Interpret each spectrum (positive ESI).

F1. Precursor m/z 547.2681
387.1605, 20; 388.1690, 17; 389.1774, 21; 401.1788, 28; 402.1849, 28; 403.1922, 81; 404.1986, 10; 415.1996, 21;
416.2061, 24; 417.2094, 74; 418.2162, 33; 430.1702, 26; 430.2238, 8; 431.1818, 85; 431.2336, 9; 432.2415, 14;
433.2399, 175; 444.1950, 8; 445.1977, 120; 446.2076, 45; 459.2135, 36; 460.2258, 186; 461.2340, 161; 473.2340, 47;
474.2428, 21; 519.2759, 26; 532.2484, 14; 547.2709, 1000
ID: No annotation. Energy setting: 27.5.

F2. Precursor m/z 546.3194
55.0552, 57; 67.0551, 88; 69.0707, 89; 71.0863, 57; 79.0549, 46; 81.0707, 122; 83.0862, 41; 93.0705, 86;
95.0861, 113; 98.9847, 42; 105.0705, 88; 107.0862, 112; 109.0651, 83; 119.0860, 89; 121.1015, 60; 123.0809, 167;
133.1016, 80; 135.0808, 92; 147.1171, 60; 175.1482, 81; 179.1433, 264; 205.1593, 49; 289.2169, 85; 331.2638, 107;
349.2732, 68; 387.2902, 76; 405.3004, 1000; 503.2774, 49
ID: The ion is C27H49NO8P+. Likely class: Glycerophospholipids. Energy setting: 27.5.
Annotated peaks: m/z 55.0552 C4H7+ | m/z 67.0551 C5H7+ | m/z 69.0707 C5H9+ | m/z 71.0863 C5H11+ | m/z 79.0549 C6H7+ | m/z 81.0707 C6H9+ | m/z 83.0862 C6H11+ | m/z 93.0705 C7H9+ | m/z 95.0861 C7H11+ | m/z 98.9847 H4O4P+ | m/z 105.0705 C8H9+ | m/z 107.0862 C8H11+ | m/z 109.0651 C7H9O+ | m/z 119.0860 C9H11+ | m/z 121.1015 C9H13+ | m/z 123.0809 C8H11O+ | m/z 133.1016 C10H13+ | m/z 135.0808 C9H11O+ | m/z 147.1171 C11H15+ | m/z 175.1482 C13H19+ | m/z 179.1433 C12H19O+ | m/z 205.1593 C14H21O+ | m/z 289.2169 C19H29O2+ | m/z 331.2638 C22H35O2+ | m/z 387.2902 C25H39O3+ | m/z 405.3004 C25H41O4+ | m/z 503.2774 C25H44O8P+ (loss of C2H5N)

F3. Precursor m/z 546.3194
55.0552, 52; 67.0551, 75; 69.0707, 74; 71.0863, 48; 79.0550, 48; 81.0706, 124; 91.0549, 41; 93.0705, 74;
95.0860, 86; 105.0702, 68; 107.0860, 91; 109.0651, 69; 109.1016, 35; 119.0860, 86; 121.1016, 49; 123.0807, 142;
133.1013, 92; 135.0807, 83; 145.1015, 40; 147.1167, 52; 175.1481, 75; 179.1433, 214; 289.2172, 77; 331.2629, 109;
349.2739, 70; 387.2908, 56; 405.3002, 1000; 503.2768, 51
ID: The ion is C27H49NO8P+. Likely class: Glycerophospholipids. Energy setting: 27.5.
Annotated peaks: m/z 55.0552 C4H7+ | m/z 67.0551 C5H7+ | m/z 69.0707 C5H9+ | m/z 71.0863 C5H11+ | m/z 79.0550 C6H7+ | m/z 81.0706 C6H9+ | m/z 91.0549 C7H7+ | m/z 93.0705 C7H9+ | m/z 95.0860 C7H11+ | m/z 105.0702 C8H9+ | m/z 107.0860 C8H11+ | m/z 109.0651 C7H9O+ | m/z 119.0860 C9H11+ | m/z 121.1016 C9H13+ | m/z 123.0807 C8H11O+ | m/z 133.1013 C10H13+ | m/z 135.0807 C9H11O+ | m/z 145.1015 C11H13+ | m/z 147.1167 C11H15+ | m/z 175.1481 C13H19+ | m/z 179.1433 C12H19O+ | m/z 289.2172 C19H29O2+ | m/z 331.2629 C22H35O2+ | m/z 349.2739 C22H37O3+ | m/z 387.2908 C25H39O3+ | m/z 405.3002 C25H41O4+ | m/z 503.2768 C25H44O8P+ (loss of C2H5N)

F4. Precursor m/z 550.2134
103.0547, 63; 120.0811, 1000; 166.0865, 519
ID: Precursor ion composition C23H36NO14+; no structure assigned. Energy setting: 27.5.
Annotated peaks: m/z 103.0547 C8H7+ | m/z 166.0865 C9H12NO2+

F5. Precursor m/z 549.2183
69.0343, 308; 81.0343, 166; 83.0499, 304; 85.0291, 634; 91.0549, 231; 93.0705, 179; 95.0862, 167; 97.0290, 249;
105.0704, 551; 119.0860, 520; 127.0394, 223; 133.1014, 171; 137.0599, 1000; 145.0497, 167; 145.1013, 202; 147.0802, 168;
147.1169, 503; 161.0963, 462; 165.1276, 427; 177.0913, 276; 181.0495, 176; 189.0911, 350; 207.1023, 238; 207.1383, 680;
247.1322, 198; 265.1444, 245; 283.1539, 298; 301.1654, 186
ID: Ion formula probably C24H37O14+. Energy setting: 27.5.
Annotated peaks: m/z 69.0343 C4H5O+ | m/z 81.0343 C5H5O+ | m/z 83.0499 C5H7O+ | m/z 85.0291 C4H5O2+ | m/z 91.0549 C7H7+ | m/z 93.0705 C7H9+ | m/z 95.0862 C7H11+ | m/z 97.0290 C5H5O2+ | m/z 105.0704 C8H9+ | m/z 119.0860 C9H11+ | m/z 127.0394 C6H7O3+ | m/z 133.1014 C10H13+ | m/z 137.0599 C8H9O2+ | m/z 145.0497 C6H9O4+ | m/z 145.1013 C11H13+ | m/z 147.0802 C10H11O+ | m/z 147.1169 C11H15+ | m/z 161.0963 C11H13O+ | m/z 165.1276 C11H17O+ | m/z 177.0913 C11H13O2+ | m/z 181.0495 C9H9O4+ | m/z 189.0911 C12H13O2+ | m/z 207.1023 C12H15O3+ | m/z 207.1383 C13H19O2+ | m/z 265.1444 C15H21O4+ | m/z 283.1539 C15H23O5+ | m/z 301.1654 C15H25O6+

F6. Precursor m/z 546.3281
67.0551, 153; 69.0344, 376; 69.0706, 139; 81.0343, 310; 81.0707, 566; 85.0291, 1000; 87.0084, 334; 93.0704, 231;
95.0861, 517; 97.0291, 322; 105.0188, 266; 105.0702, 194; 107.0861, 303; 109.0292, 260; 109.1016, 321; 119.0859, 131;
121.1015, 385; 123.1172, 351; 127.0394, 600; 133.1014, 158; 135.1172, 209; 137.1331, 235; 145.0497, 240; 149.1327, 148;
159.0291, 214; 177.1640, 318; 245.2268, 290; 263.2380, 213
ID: Likely formula C27H44O10 ([M+NH4]+, ion C27H48NO10+). Energy setting: 27.5.
Annotated peaks: m/z 67.0551 C5H7+ | m/z 69.0344 C4H5O+ | m/z 69.0706 C5H9+ | m/z 81.0343 C5H5O+ | m/z 81.0707 C6H9+ | m/z 85.0291 C4H5O2+ | m/z 87.0084 C3H3O3+ | m/z 93.0704 C7H9+ | m/z 95.0861 C7H11+ | m/z 97.0291 C5H5O2+ | m/z 105.0188 C3H5O4+ | m/z 105.0702 C8H9+ | m/z 107.0861 C8H11+ | m/z 109.0292 C6H5O2+ | m/z 109.1016 C8H13+ | m/z 119.0859 C9H11+ | m/z 121.1015 C9H13+ | m/z 123.1172 C9H15+ | m/z 127.0394 C6H7O3+ | m/z 133.1014 C10H13+ | m/z 135.1172 C10H15+ | m/z 137.1331 C10H17+ | m/z 145.0497 C6H9O4+ | m/z 149.1327 C11H17+ | m/z 159.0291 C6H7O5+ | m/z 177.1640 C13H21+ | m/z 245.2268 C18H29+ | m/z 263.2380 C18H31O+

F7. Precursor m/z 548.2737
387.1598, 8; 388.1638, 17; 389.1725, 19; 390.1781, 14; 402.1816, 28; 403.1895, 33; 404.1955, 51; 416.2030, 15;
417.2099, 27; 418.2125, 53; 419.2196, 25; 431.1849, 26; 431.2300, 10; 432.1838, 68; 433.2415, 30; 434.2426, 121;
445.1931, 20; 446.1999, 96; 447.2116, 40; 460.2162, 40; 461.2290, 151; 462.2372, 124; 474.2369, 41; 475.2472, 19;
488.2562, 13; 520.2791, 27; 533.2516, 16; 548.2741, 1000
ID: No annotation. Energy setting: 27.5.

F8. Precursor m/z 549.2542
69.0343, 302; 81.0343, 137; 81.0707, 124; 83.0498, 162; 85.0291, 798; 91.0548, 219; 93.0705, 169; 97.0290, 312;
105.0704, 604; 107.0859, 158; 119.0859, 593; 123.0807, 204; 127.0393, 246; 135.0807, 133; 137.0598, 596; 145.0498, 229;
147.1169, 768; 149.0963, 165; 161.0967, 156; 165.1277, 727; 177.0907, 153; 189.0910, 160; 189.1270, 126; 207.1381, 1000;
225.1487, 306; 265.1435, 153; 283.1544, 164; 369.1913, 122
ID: The ion is C25H41O13+. Energy setting: 27.5.
Annotated peaks: m/z 69.0343 C4H5O+ | m/z 81.0343 C5H5O+ | m/z 81.0707 C6H9+ | m/z 83.0498 C5H7O+ | m/z 85.0291 C4H5O2+ | m/z 91.0548 C7H7+ | m/z 93.0705 C7H9+ | m/z 97.0290 C5H5O2+ | m/z 105.0704 C8H9+ | m/z 107.0859 C8H11+ | m/z 119.0859 C9H11+ | m/z 123.0807 C8H11O+ | m/z 127.0393 C6H7O3+ | m/z 135.0807 C9H11O+ | m/z 137.0598 C8H9O2+ | m/z 145.0498 C6H9O4+ | m/z 147.1169 C11H15+ | m/z 149.0963 C10H13O+ | m/z 161.0967 C11H13O+ | m/z 165.1277 C11H17O+ | m/z 177.0907 C11H13O2+ | m/z 189.0910 C12H13O2+ | m/z 189.1270 C13H17O+ | m/z 207.1381 C13H19O2+ | m/z 225.1487 C13H21O3+ | m/z 265.1435 C15H21O4+ | m/z 283.1544 C15H23O5+ | m/z 369.1913 C19H29O7+

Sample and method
Source given for the study: Euonymus alatus
Acquired on: Q Exactive
Study: Reference metabolome of Euonymus alatus, several tissues, redundant spectra removed
